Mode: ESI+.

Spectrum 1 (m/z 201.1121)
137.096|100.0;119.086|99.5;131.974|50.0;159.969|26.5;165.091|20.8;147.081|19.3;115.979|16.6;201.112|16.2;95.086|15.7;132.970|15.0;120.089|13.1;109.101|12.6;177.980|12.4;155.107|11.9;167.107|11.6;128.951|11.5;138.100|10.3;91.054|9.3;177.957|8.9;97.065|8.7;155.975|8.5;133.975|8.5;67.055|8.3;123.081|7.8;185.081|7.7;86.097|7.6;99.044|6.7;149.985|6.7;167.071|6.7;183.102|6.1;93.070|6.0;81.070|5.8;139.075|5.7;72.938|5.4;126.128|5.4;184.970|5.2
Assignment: C10H17O4+; most likely C10H16O4 as [M+H]+. No structure assigned. (p = 0.91). tR 2.2 min.
Peaks:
- 67.055 C5H7+
- 81.070 C6H9+
- 91.054 C7H7+
- 93.070 C7H9+
- 95.086 C7H11+
- 97.065 C6H9O+
- 99.044 C5H7O2+
- 109.101 C8H13+ (C2H4O4 lost)
- 119.086 C9H11+ (CH6O4 lost)
- 123.081 C8H11O+ (C2H6O3 lost)
- 137.096 C9H13O+ (CH2O2 + H2O lost)
- 139.075 C8H11O2+ (C2H6O2 lost)
- 147.081 C10H11O+ (3 H2O lost)
- 155.107 C9H15O2+ (CH2O2 lost)
- 165.091 C10H13O2+ (2 H2O lost)
- 167.071 C9H11O3+ (CH6O lost)
- 183.102 C10H15O3+ (H2O lost)
- 185.081 C9H13O4+ (CH4 lost)
- 201.112 precursor

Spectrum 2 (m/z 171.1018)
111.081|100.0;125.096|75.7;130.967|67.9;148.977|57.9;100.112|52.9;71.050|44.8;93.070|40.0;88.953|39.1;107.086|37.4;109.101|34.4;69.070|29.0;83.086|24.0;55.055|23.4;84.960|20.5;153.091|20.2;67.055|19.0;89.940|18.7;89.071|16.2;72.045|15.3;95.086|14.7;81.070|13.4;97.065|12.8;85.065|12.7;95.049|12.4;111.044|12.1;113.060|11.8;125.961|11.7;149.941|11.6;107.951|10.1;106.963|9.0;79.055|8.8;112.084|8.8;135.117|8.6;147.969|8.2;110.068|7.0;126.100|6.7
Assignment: C9H15O3+; most likely C9H14O3 as [M+H]+. No structure assigned. (p = 0.92). tR 2.2 min.
Peaks:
- 55.055 C4H7+
- 67.055 C5H7+
- 69.070 C5H9+
- 71.050 C4H7O+
- 79.055 C6H7+ (C3H8O3 lost)
- 81.070 C6H9+ (C3H6O3 lost)
- 83.086 C6H11+ (C3H4O3 lost)
- 85.065 C5H9O+ (C4H6O2 lost)
- 93.070 C7H9+ (C2H6O3 lost)
- 95.049 C6H7O+ (C3H8O2 lost)
- 95.086 C7H11+ (C2H4O3 lost)
- 97.065 C6H9O+ (C3H6O2 lost)
- 107.086 C8H11+ (CH2O2 + H2O lost)
- 109.101 C8H13+ (CH2O3 lost)
- 111.044 C6H7O2+ (C3H8O lost)
- 111.081 C7H11O+ (C2H4O2 lost)
- 113.060 C6H9O2+ (C3H6O lost)
- 125.096 C8H13O+ (CH2O2 lost)
- 153.091 C9H13O2+ (H2O lost)

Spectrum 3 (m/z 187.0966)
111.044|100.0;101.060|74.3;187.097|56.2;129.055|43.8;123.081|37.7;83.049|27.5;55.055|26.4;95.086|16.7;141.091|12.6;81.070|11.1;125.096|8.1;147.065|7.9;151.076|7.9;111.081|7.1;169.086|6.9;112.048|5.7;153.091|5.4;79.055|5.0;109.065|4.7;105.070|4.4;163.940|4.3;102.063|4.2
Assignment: Composition C9H15O4+; not identified further. (p = 0.99). tR 2.2 min.
Peaks:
- 55.055 C4H7+
- 79.055 C6H7+
- 81.070 C6H9+
- 83.049 C5H7O+
- 95.086 C7H11+ (C2H4O4 lost)
- 101.060 C5H9O2+ (C4H6O2 lost)
- 105.070 C8H9+ (CH6O4 lost)
- 109.065 C7H9O+ (C2H6O3 lost)
- 111.044 C6H7O2+ (C3H8O2 lost)
- 111.081 C7H11O+ (C2H4O3 lost)
- 123.081 C8H11O+ (CH2O2 + H2O lost)
- 125.096 C8H13O+ (CH2O3 lost)
- 129.055 C6H9O3+ (C3H6O lost)
- 141.091 C8H13O2+ (CH2O2 lost)
- 147.065 C6H11O4+ (C3H4 lost)
- 151.076 C9H11O2+ (2 H2O lost)
- 169.086 C9H13O3+ (H2O lost)
- 187.097 precursor

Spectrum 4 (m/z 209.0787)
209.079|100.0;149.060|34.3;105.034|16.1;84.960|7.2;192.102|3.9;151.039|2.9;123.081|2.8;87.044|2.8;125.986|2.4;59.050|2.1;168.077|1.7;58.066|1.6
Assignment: Composition C9H14NaO4+; not identified further. Another ion of the same compound would help confirm this. (p = 0.97). tR 2.3 min.
Peaks:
- 59.050 C3H7O+
- 87.044 C4H7O2+
- 105.034 C7H5O+
- 123.081 C8H11O+ (CH3NaO3 lost)
- 149.060 C9H9O2+ (H5NaO2 lost)
- 209.079 precursor

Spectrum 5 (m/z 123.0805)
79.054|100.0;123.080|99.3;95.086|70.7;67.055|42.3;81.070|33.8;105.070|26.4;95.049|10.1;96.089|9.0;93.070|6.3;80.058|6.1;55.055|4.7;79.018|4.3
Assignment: Composition C8H11O+; not identified further. (p = 1.00). tR 2.3 min.
Peaks:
- 55.055 C4H7+ (C4H4O lost)
- 67.055 C5H7+ (C3H4O lost)
- 79.018 C5H3O+ (C3H8 lost)
- 79.054 C6H7+ (C2H4O lost)
- 81.070 C6H9+ (C2H2O lost)
- 93.070 C7H9+ (CH2O lost)
- 95.049 C6H7O+ (C2H4 lost)
- 95.086 C7H11+ (CO lost)
- 105.070 C8H9+ (H2O lost)
- 123.080 precursor

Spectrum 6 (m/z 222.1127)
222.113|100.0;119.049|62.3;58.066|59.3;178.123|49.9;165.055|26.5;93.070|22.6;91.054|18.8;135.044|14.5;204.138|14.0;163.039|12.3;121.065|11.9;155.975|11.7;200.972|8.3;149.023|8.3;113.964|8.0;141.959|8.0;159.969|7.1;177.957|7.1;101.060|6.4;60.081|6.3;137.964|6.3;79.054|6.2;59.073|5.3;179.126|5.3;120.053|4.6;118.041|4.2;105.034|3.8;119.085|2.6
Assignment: Composition C12H16NO3+; not identified further. (p = 1.00). tR 2.3 min.
Peaks:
- 58.066 C3H8N+
- 60.081 C3H10N+
- 79.054 C6H7+
- 91.054 C7H7+
- 93.070 C7H9+
- 101.060 C5H9O2+
- 105.034 C7H5O+
- 119.049 C8H7O+
- 119.085 C9H11+
- 121.065 C8H9O+
- 135.044 C8H7O2+ (C4H9NO lost)
- 149.023 C8H5O3+ (C4H11N lost)
- 163.039 C9H7O3+ (C3H9N lost)
- 165.055 C9H9O3+ (C3H7N lost)
- 178.123 C11H16NO+ (CO2 lost)
- 222.113 precursor

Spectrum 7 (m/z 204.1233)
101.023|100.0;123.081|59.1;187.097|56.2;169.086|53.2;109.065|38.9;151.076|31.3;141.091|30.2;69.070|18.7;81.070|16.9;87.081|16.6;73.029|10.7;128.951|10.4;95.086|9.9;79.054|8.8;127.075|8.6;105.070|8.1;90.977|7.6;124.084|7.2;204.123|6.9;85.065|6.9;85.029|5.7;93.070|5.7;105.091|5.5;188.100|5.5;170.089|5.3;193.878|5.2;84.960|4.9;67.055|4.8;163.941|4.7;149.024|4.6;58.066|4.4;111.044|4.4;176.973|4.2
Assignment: Composition C9H18NO4+; not identified further. (p = 1.00). tR 2.4 min.
Peaks:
- 67.055 C5H7+
- 69.070 C5H9+
- 73.029 C3H5O2+
- 79.054 C6H7+
- 81.070 C6H9+
- 85.029 C4H5O2+
- 85.065 C5H9O+
- 87.081 C5H11O+
- 93.070 C7H9+
- 95.086 C7H11+
- 101.023 C4H5O3+
- 105.070 C8H9+ (CH9NO4 lost)
- 105.091 C5H13O2+ (C4H5NO2 lost)
- 109.065 C7H9O+ (C2H9NO3 lost)
- 111.044 C6H7O2+ (C3H11NO2 lost)
- 123.081 C8H11O+ (CH7NO3 lost)
- 127.075 C7H11O2+ (C2H7NO2 lost)
- 141.091 C8H13O2+ (CH5NO2 lost)
- 151.076 C9H11O2+ (2 H2O + NH3 lost)
- 169.086 C9H13O3+ (H2O + NH3 lost)
- 187.097 C9H15O4+ (NH3 lost)
- 204.123 precursor

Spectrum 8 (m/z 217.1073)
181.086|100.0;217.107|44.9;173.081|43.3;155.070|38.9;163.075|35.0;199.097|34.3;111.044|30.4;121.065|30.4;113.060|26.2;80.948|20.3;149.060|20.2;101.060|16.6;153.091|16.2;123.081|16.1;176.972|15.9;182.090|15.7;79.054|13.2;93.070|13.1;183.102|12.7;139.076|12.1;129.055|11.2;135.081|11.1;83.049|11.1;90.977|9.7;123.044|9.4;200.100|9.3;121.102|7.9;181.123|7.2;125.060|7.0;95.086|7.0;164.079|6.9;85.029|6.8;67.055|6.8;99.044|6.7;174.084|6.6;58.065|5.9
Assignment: Tentative composition C10H17O5+. (p = 0.80). tR 2.4 min.
Peaks:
- 67.055 C5H7+
- 79.054 C6H7+
- 83.049 C5H7O+
- 85.029 C4H5O2+
- 93.070 C7H9+
- 95.086 C7H11+
- 99.044 C5H7O2+
- 101.060 C5H9O2+
- 111.044 C6H7O2+
- 113.060 C6H9O2+
- 121.065 C8H9O+ (C2H8O4 lost)
- 121.102 C9H13+ (CH4O5 lost)
- 123.044 C7H7O2+ (C3H10O3 lost)
- 123.081 C8H11O+ (C2H6O4 lost)
- 125.060 C7H9O2+ (C3H8O3 lost)
- 129.055 C6H9O3+ (C4H8O2 lost)
- 135.081 C9H11O+ (CH6O4 lost)
- 139.076 C8H11O2+ (C2H6O3 lost)
- 149.060 C9H9O2+ (CH8O3 lost)
- 153.091 C9H13O2+ (CH2O2 + H2O lost)
- 155.070 C8H11O3+ (C2H6O2 lost)
- 163.075 C10H11O2+ (3 H2O lost)
- 173.081 C8H13O4+ (C2H4O lost)
- 181.086 C10H13O3+ (2 H2O lost)
- 199.097 C10H15O4+ (H2O lost)
- 217.107 precursor

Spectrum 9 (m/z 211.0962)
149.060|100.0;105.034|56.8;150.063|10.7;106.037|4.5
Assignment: C11H15O4+; most likely C11H14O4 as [M+H]+. No structure assigned. Likely class: Benzene and substituted derivatives. (p = 0.96). tR 2.4 min.
Peaks:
- 105.034 C7H5O+
- 149.060 C9H9O2+ (C2H6O2 lost)
Ranked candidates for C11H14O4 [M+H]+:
- 55% 2-(2-Hydroxyethoxy)ethyl benzoate, O=C(OCCOCCO)c1ccccc1
- 45% something else

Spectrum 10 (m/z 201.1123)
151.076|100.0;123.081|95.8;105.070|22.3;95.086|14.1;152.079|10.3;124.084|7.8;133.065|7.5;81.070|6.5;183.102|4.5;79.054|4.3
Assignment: Composition C10H17O4+; not identified further. (p = 1.00). tR 2.5 min.
Peaks:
- 79.054 C6H7+
- 81.070 C6H9+
- 95.086 C7H11+
- 105.070 C8H9+ (C2H8O4 lost)
- 123.081 C8H11O+ (C2H6O3 lost)
- 133.065 C9H9O+ (CH8O3 lost)
- 151.076 C9H11O2+ (CH6O2 lost)
- 183.102 C10H15O3+ (H2O lost)

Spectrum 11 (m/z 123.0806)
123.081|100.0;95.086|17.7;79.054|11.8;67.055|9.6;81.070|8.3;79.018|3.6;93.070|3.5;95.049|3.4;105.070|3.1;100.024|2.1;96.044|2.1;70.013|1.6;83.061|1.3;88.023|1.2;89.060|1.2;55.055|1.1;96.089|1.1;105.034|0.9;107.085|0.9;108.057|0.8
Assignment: Composition C8H11O+; not identified further. Possibly formed in the source. (p = 1.00). tR 2.5 min.
Peaks:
- 55.055 C4H7+ (C4H4O lost)
- 67.055 C5H7+ (C3H4O lost)
- 79.018 C5H3O+ (C3H8 lost)
- 79.054 C6H7+ (C2H4O lost)
- 81.070 C6H9+ (C2H2O lost)
- 93.070 C7H9+ (CH2O lost)
- 95.049 C6H7O+ (C2H4 lost)
- 95.086 C7H11+ (CO lost)
- 105.070 C8H9+ (H2O lost)
- 123.081 precursor

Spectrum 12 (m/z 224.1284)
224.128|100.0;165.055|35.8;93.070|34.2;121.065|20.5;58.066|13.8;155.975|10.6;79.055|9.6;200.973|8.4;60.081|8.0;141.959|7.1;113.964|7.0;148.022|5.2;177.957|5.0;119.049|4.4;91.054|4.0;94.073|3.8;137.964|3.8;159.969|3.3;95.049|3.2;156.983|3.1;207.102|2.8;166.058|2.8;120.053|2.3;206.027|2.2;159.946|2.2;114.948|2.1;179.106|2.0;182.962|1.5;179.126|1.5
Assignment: Composition C12H18NO3+; not identified further. (p = 1.00). tR 2.5 min.
Peaks:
- 58.066 C3H8N+
- 60.081 C3H10N+
- 79.055 C6H7+
- 91.054 C7H7+
- 93.070 C7H9+
- 95.049 C6H7O+
- 119.049 C8H7O+
- 121.065 C8H9O+
- 165.055 C9H9O3+ (C3H9N lost)
- 179.106 C11H15O2+ (CH3NO lost)
- 207.102 C12H15O3+ (NH3 lost)
- 224.128 precursor

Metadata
Species: Mus musculus
MS platform: Q Exactive
Method: C18 positive mode DDA Q Exactive
Material: serum
Project: Maternal Infant Mouse Antibiotics
